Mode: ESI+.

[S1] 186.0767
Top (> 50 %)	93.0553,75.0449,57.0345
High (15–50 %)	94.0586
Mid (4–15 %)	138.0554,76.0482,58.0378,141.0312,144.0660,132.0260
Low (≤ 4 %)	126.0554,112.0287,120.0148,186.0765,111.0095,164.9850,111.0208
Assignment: Tentative composition C8H12NO4+. Observed at 0.2 min.
Fragment ions: m/z 57.0345 C3H5O+ | m/z 75.0449 C3H7O2+ | m/z 93.0553 C3H9O3+ loss of C5H3NO | m/z 138.0554 C7H8NO2+ loss of CH4O2 | m/z 144.0660 C6H10NO3+ loss of C2H2O | m/z 186.0765 precursor

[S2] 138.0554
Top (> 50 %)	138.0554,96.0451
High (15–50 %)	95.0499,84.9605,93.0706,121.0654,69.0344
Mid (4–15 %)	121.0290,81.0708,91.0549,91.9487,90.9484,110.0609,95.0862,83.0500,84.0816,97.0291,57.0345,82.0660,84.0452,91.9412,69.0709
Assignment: The ion is C7H8NO2+. Observed at 0.2 min.
Fragment ions: m/z 57.0345 C3H5O+ loss of C4H3NO | m/z 69.0344 C4H5O+ loss of C3H3NO | m/z 82.0660 C5H8N+ loss of C2O2 | m/z 83.0500 C5H7O+ loss of C2HNO | m/z 84.0452 C4H6NO+ loss of C3H2O | m/z 95.0499 C6H7O+ loss of HNCO | m/z 96.0451 C5H6NO+ loss of C2H2O | m/z 97.0291 C5H5O2+ loss of C2H3N | m/z 110.0609 C6H8NO+ loss of CO | m/z 121.0290 C7H5O2+ loss of NH3 | m/z 138.0554 precursor

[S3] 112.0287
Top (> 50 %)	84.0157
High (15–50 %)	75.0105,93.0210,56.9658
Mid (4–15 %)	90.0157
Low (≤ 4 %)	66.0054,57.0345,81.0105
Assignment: Unassigned. Observed at 0.4 min.

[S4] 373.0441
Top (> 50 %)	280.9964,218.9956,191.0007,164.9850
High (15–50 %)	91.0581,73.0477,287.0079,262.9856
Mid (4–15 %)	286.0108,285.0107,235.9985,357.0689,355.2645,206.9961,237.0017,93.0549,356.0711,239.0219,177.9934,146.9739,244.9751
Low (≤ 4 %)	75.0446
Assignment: No annotation. Observed at 0.8 min.

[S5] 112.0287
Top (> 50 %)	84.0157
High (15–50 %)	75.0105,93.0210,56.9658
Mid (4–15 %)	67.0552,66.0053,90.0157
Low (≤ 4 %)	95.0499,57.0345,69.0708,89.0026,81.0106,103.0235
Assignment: Unknown. Observed at 1.1 min.

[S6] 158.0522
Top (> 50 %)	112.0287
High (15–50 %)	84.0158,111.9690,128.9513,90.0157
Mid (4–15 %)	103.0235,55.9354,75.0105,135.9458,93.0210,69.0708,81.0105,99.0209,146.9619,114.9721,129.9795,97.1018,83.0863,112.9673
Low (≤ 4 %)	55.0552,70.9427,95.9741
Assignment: No confident match or formula. Observed at 1.2 min.

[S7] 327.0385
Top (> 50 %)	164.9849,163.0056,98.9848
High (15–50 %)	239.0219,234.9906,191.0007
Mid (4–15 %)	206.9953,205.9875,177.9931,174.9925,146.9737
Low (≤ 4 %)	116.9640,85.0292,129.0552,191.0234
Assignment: No confident match or formula. Observed at 1.4 min.

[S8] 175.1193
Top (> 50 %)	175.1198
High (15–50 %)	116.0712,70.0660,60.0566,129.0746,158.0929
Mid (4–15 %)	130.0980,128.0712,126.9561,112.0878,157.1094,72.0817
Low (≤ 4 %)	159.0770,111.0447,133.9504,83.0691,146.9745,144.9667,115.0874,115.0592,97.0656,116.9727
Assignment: Ion C6H15N4O2+, likely [M+H]+ of C6H14N4O2; structure open. Observed at 1.4 min.
Fragment ions: m/z 70.0660 C4H8N+ | m/z 72.0817 C4H10N+ | m/z 112.0878 C5H10N3+ loss of CH5NO2 | m/z 115.0874 C5H11N2O+ loss of CH4N2O | m/z 116.0712 C5H10NO2+ loss of CH5N3 | m/z 130.0980 C5H12N3O+ loss of CH3NO | m/z 157.1094 C6H13N4O+ loss of H2O | m/z 158.0929 C6H12N3O2+ loss of NH3 | m/z 175.1198 precursor
Possible structures for C6H14N4O2 [M+H]+ (probability): Arginine, NC(N)=NCCCC(N)C(=O)O: 49% | other: 51%

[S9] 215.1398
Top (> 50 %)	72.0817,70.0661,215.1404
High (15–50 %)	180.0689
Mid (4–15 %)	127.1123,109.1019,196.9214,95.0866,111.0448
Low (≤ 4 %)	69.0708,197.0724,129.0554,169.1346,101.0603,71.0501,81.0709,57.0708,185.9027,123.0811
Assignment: Ion C10H19N2O3+, likely [M+H]+ of C10H18N2O3; structure open. Class: Carboxylic acids and derivatives. Observed at 2.2 min.
Fragment ions: m/z 70.0661 C4H8N+ | m/z 72.0817 C4H10N+ | m/z 95.0866 C7H11+ | m/z 109.1019 C8H13+ | m/z 111.0448 C6H7O2+ | m/z 127.1123 C8H15O+ loss of C2H4N2O2 | m/z 215.1404 precursor

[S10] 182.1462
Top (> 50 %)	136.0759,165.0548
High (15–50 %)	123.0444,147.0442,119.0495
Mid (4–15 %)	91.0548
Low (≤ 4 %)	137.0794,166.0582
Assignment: No annotation. Observed at 3.2 min.

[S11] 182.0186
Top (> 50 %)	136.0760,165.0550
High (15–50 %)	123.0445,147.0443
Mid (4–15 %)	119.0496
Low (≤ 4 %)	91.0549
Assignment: Unassigned. Observed at 3.2 min.

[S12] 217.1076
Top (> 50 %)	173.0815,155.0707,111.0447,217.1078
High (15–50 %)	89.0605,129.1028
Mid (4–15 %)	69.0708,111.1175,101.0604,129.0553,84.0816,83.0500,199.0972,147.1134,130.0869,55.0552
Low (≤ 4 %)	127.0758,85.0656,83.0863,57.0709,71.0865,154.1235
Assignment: Unassigned. Observed at 3.2 min.

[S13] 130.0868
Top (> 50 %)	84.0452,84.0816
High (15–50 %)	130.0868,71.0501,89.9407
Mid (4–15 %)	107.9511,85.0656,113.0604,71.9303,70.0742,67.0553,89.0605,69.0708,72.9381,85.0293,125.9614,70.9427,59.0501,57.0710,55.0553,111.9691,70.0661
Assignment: Ion C6H12NO2+, likely [M+H]+ of C6H11NO2; structure open. Observed at 3.4 min.
Fragment ions: m/z 55.0553 C4H7+ loss of C2H5NO2 | m/z 57.0710 C4H9+ loss of C2H3NO2 | m/z 59.0501 C3H7O+ loss of C3H5NO | m/z 67.0553 C5H7+ loss of CH5NO2 | m/z 69.0708 C5H9+ loss of CH3NO2 | m/z 70.0661 C4H8N+ loss of C2H4O2 | m/z 71.0501 C4H7O+ loss of C2H5NO | m/z 84.0452 C4H6NO+ loss of C2H6O | m/z 84.0816 C5H10N+ loss of CH2O2 | m/z 85.0293 C4H5O2+ loss of C2H7N | m/z 85.0656 C5H9O+ loss of CH3NO | m/z 89.0605 C4H9O2+ loss of C2H3N | m/z 113.0604 C6H9O2+ loss of NH3 | m/z 130.0868 precursor

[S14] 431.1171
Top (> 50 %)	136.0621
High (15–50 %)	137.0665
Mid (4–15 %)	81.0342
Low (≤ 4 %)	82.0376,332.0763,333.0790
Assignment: No confident match or formula. Observed at 7.3 min.

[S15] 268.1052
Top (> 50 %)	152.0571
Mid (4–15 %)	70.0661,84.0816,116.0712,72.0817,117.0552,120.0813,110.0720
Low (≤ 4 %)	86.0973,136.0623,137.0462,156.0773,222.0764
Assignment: Ion C10H14N5O4+, likely [M+H]+ of C10H13N5O4; structure open. Class: Purine nucleosides. Observed at 7.6 min.
Fragment ions: m/z 70.0661 C4H8N+ | m/z 72.0817 C4H10N+ | m/z 84.0816 C5H10N+ | m/z 110.0720 C5H8N3+ | m/z 116.0712 C5H10NO2+ | m/z 117.0552 C5H9O3+ | m/z 120.0813 C8H10N+ | m/z 152.0571 C5H6N5O+
Possible structures for C10H13N5O4 [M+H]+ (probability): 2'-Deoxyguanosine, N=c1nc(O)c2ncn(C3CC(O)C(CO)O3)c2[nH]1: 10% | O=c1[nH]c(NC2CC(O)C(CO)O2)nc2nc[nH]c12: 4% | other: 86%

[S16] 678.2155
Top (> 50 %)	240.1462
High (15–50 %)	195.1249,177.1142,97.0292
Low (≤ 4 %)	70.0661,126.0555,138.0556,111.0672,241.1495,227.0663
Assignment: Not annotated. Observed at 7.8 min.

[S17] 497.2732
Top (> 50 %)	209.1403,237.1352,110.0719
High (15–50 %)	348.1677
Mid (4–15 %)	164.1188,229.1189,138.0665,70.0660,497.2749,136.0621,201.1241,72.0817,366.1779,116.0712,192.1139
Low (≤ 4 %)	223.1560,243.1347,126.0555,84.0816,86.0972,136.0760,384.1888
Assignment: Ion C22H37N6O7+, likely [M+H]+ of C22H36N6O7; structure open. Class: Polypeptides. Observed at 8.1 min.
Fragment ions: m/z 70.0660 C4H8N+ | m/z 72.0817 C4H10N+ | m/z 110.0719 C5H8N3+ | m/z 116.0712 C5H10NO2+ | m/z 138.0665 C6H8N3O+ | m/z 164.1188 C9H14N3+ | m/z 192.1139 C10H14N3O+ | m/z 201.1241 C9H17N2O3+ | m/z 229.1189 C10H17N2O4+ | m/z 348.1677 C16H22N5O4+ | m/z 366.1779 C16H24N5O5+ | m/z 497.2749 precursor
Possible structures for C22H36N6O7 [M+H]+ (probability): CCC(C)C(NC(=O)C(CCC(=O)O)NC(=O)C(NC(=O)C(N)Cc1cnc[nH]1)C(C)C)C(=O)O (in silico): 9% | CC(C)CC(NC(=O)C(CCC(=O)O)NC(=O)C(NC(=O)C(N)Cc1cnc[nH]1)C(C)C)C(=O)O (in silico): 6% | other: 85%

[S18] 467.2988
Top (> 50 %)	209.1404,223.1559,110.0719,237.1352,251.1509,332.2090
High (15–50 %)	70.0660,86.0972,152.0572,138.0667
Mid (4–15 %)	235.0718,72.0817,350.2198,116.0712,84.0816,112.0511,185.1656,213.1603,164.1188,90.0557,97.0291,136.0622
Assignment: Ion C22H39N6O5+, likely [M+H]+ of C22H38N6O5; structure open. Class: Polypeptides. Observed at 8.3 min.
Fragment ions: m/z 70.0660 C4H8N+ | m/z 72.0817 C4H10N+ | m/z 84.0816 C5H10N+ | m/z 86.0972 C5H12N+ | m/z 90.0557 C3H8NO2+ | m/z 97.0291 C5H5O2+ | m/z 110.0719 C5H8N3+ | m/z 112.0511 C4H6N3O+ | m/z 116.0712 C5H10NO2+ | m/z 138.0667 C6H8N3O+ | m/z 164.1188 C9H14N3+ | m/z 185.1656 C10H21N2O+ | m/z 213.1603 C11H21N2O2+ | m/z 235.0718 C11H11N2O4+ | m/z 237.1352 C11H17N4O2+ | m/z 251.1509 C12H19N4O2+ | m/z 332.2090 C17H26N5O2+ | m/z 350.2198 C17H28N5O3+

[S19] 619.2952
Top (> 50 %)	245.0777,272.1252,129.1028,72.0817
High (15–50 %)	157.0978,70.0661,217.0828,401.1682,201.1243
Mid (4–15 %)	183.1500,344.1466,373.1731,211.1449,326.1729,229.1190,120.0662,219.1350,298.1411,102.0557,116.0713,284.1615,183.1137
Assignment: Ion C25H43N6O12+, likely [M+H]+ of C25H42N6O12; structure open. Class: Carboxylic acids and derivatives. Observed at 8.4 min.
Fragment ions: m/z 70.0661 C4H8N+ | m/z 72.0817 C4H10N+ | m/z 102.0557 C4H8NO2+ | m/z 116.0713 C5H10NO2+ | m/z 120.0662 C4H10NO3+ | m/z 129.1028 C6H13N2O+ | m/z 157.0978 C7H13N2O2+ | m/z 183.1137 C9H15N2O2+ | m/z 183.1500 C10H19N2O+ | m/z 201.1243 C9H17N2O3+ | m/z 211.1449 C11H19N2O2+ | m/z 217.0828 C8H13N2O5+ | m/z 219.1350 C9H19N2O4+ | m/z 229.1190 C10H17N2O4+ | m/z 245.0777 C9H13N2O6+ | m/z 272.1252 C11H18N3O5+ | m/z 284.1615 C13H22N3O4+ | m/z 298.1411 C13H20N3O5+ | m/z 326.1729 C15H24N3O5+ | m/z 344.1466 C14H22N3O7+

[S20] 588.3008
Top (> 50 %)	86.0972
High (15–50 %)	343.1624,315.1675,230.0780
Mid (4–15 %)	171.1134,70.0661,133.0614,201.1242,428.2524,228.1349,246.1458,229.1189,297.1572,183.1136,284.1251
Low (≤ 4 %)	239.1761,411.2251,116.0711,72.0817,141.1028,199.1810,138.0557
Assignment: Ion C24H42N7O10+, likely [M+H]+ of C24H41N7O10; structure open. Observed at 8.5 min.
Fragment ions: m/z 70.0661 C4H8N+ | m/z 86.0972 C5H12N+ | m/z 133.0614 C4H9N2O3+ | m/z 171.1134 C8H15N2O2+ | m/z 183.1136 C9H15N2O2+ | m/z 201.1242 C9H17N2O3+ | m/z 228.1349 C10H18N3O3+ | m/z 229.1189 C10H17N2O4+ | m/z 230.0780 C8H12N3O5+ | m/z 246.1458 C10H20N3O4+ | m/z 284.1251 C12H18N3O5+

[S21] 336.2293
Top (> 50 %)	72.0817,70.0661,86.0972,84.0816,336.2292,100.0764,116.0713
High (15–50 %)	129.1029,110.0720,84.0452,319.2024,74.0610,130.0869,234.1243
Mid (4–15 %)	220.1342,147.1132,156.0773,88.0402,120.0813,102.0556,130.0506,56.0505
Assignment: Ion C18H30N3O3+, likely [M+H]+ of C18H29N3O3; structure open. Observed at 8.5 min.
Fragment ions: m/z 56.0505 C3H6N+ | m/z 70.0661 C4H8N+ | m/z 72.0817 C4H10N+ | m/z 74.0610 C3H8NO+ | m/z 84.0452 C4H6NO+ | m/z 84.0816 C5H10N+ | m/z 86.0972 C5H12N+ | m/z 88.0402 C3H6NO2+ | m/z 100.0764 C5H10NO+ | m/z 102.0556 C4H8NO2+ | m/z 110.0720 C5H8N3+ | m/z 116.0713 C5H10NO2+ | m/z 120.0813 C8H10N+ | m/z 129.1029 C6H13N2O+ | m/z 130.0506 C5H8NO3+ | m/z 130.0869 C6H12NO2+ | m/z 147.1132 C6H15N2O2+ | m/z 156.0773 C6H10N3O2+ | m/z 220.1342 C13H18NO2+ | m/z 234.1243 C12H16N3O2+ | m/z 319.2024 C18H27N2O3+ loss of NH3 | m/z 336.2292 precursor

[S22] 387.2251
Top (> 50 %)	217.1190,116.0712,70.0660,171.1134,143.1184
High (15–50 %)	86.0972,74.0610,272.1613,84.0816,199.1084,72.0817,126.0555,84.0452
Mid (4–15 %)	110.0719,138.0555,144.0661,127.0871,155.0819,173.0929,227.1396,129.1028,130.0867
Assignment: Ion C17H31N4O6+, likely [M+H]+ of C17H30N4O6; structure open. Class: Polypeptides. Observed at 8.6 min.
Fragment ions: m/z 70.0660 C4H8N+ | m/z 72.0817 C4H10N+ | m/z 74.0610 C3H8NO+ | m/z 84.0452 C4H6NO+ | m/z 84.0816 C5H10N+ | m/z 86.0972 C5H12N+ | m/z 110.0719 C5H8N3+ | m/z 116.0712 C5H10NO2+ | m/z 126.0555 C6H8NO2+ | m/z 127.0871 C6H11N2O+ | m/z 129.1028 C6H13N2O+ | m/z 130.0867 C6H12NO2+ | m/z 138.0555 C7H8NO2+ | m/z 143.1184 C7H15N2O+ | m/z 144.0661 C6H10NO3+ | m/z 155.0819 C7H11N2O2+ | m/z 171.1134 C8H15N2O2+ | m/z 173.0929 C7H13N2O3+ | m/z 199.1084 C9H15N2O3+ | m/z 217.1190 C9H17N2O4+ | m/z 227.1396 C11H19N2O3+ | m/z 272.1613 C12H22N3O4+
Possible structures for C17H30N4O6 [M+H]+ (probability): CCC(C)C(NC(=O)CN)C(=O)N1CCCC1C(=O)NC(C(=O)O)C(C)O (in silico): 7% | CC(C)CC(NC(=O)CN)C(=O)N1CCCC1C(=O)NC(C(=O)O)C(C)O (in silico): 3% | other: 90%

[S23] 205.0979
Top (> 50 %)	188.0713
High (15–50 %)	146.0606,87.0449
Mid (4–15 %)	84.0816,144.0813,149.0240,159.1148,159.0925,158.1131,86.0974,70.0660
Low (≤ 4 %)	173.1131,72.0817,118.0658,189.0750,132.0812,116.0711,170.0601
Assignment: The ion is C11H13N2O2+. Class: Indoles and derivatives. Observed at 8.6 min.
Fragment ions: m/z 70.0660 C4H8N+ | m/z 84.0816 C5H10N+ | m/z 87.0449 C4H7O2+ | m/z 144.0813 C10H10N+ loss of CH3NO2 | m/z 146.0606 C9H8NO+ loss of C2H5NO | m/z 159.0925 C10H11N2+ loss of CH2O2 | m/z 188.0713 C11H10NO2+ loss of NH3

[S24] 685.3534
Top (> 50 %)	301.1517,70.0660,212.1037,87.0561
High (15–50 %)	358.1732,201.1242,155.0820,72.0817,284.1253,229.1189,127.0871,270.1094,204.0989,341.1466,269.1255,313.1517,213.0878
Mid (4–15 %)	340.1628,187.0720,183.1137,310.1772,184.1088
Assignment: Ion C29H49N8O11+, likely [M+H]+ of C29H48N8O11; structure open. Class: Carboxylic acids and derivatives. Observed at 8.7 min.
Fragment ions: m/z 70.0660 C4H8N+ | m/z 72.0817 C4H10N+ | m/z 87.0561 C3H7N2O+ | m/z 127.0871 C6H11N2O+ | m/z 155.0820 C7H11N2O2+ | m/z 183.1137 C9H15N2O2+ | m/z 184.1088 C8H14N3O2+ | m/z 187.0720 C7H11N2O4+ | m/z 201.1242 C9H17N2O3+ | m/z 204.0989 C7H14N3O4+ | m/z 212.1037 C9H14N3O3+ | m/z 213.0878 C9H13N2O4+ | m/z 229.1189 C10H17N2O4+ | m/z 270.1094 C11H16N3O5+ | m/z 284.1253 C12H18N3O5+ | m/z 310.1772 C15H24N3O4+

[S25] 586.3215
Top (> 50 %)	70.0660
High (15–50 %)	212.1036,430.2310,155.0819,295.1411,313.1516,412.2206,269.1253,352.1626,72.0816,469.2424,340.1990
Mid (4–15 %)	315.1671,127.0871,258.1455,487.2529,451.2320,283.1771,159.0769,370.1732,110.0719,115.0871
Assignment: Ion C25H44N7O9+, likely [M+H]+ of C25H43N7O9; structure open. Observed at 8.7 min.
Fragment ions: m/z 70.0660 C4H8N+ | m/z 72.0816 C4H10N+ | m/z 110.0719 C5H8N3+ | m/z 115.0871 C5H11N2O+ | m/z 127.0871 C6H11N2O+ | m/z 155.0819 C7H11N2O2+ | m/z 159.0769 C6H11N2O3+ | m/z 212.1036 C9H14N3O3+ | m/z 258.1455 C11H20N3O4+ | m/z 370.1732 C15H24N5O6+ | m/z 412.2206 C18H30N5O6+ | m/z 430.2310 C18H32N5O7+ | m/z 451.2320 C20H31N6O6+ | m/z 469.2424 C20H33N6O7+ | m/z 487.2529 C20H35N6O8+ loss of C5H9NO

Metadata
Source: Mus musculus
MS platform: Q-Exactive
Study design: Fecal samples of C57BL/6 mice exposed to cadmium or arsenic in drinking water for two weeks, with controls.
Material: feces
Method: nanoLC Q-Exactive positive DDA
Strain: C57BL/6
Medium: drinking water
Time: 2 weeks exposure
Title: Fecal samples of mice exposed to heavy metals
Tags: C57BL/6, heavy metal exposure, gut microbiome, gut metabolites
